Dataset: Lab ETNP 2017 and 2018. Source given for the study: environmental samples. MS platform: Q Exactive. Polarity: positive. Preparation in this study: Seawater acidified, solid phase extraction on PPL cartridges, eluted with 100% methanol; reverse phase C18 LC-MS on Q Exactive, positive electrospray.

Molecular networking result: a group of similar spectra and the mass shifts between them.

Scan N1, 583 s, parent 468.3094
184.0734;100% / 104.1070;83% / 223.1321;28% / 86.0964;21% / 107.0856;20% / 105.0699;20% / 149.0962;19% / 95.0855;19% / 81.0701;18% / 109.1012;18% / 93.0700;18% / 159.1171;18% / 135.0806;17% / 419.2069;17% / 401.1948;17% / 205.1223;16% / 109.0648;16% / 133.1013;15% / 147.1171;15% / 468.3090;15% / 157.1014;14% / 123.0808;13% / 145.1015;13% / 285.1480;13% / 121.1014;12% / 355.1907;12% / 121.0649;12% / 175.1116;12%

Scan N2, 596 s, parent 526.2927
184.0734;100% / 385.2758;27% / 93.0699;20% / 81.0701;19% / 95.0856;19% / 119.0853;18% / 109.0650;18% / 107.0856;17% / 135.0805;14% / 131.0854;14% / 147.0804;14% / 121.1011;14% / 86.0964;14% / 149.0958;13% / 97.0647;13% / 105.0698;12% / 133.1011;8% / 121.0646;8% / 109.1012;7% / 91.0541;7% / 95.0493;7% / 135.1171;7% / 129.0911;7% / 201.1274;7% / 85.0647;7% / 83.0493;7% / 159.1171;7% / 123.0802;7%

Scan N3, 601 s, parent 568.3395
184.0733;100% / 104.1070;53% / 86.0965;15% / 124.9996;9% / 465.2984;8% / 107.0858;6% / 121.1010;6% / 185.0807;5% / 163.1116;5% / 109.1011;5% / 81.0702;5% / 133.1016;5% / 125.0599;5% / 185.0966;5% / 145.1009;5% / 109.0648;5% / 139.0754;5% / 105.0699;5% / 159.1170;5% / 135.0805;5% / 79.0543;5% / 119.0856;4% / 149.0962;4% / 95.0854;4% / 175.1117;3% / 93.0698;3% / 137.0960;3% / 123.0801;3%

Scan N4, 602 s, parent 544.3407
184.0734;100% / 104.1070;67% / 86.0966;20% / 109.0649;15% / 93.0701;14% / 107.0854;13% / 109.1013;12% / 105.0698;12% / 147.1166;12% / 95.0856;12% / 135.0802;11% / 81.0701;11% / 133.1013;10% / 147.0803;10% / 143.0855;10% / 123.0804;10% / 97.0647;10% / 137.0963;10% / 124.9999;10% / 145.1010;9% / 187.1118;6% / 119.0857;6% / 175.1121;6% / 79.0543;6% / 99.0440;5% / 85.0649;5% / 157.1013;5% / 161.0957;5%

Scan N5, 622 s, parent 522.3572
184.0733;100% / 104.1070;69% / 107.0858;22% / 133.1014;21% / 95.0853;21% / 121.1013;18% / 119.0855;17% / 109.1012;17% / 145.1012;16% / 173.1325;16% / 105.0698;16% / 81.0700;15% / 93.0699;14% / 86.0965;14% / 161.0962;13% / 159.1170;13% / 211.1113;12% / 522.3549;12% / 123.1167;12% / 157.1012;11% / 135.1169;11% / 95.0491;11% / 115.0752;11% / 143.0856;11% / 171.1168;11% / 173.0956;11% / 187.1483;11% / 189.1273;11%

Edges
N3 vs N4: delta m/z 23.9988, +C2
N3 vs N1: delta m/z 100.0301, +C8H4
N4 vs N2: delta m/z 18.0480, +CH6
N5 vs N1: delta m/z 54.0478, +C4H6

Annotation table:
N3: Lipid: LPC 22:6 (C30H50NO7P, [M+H]+).
N4: Lipid: LPC 20:4 (C28H50NO7P, [M+H]+).
N1: [M+H]+ of LPC 14:0, C22H46NO7P (rule-based lipid annotation). Branching and the place of the chain on the backbone are not determined.
N2: Composition C27H45NO7P+; not identified further. Class: Glycerophospholipids.
N5: Lipid: LPC 18:1 (C26H52NO7P, [M+H]+). Double-bond position and branching are not determined.
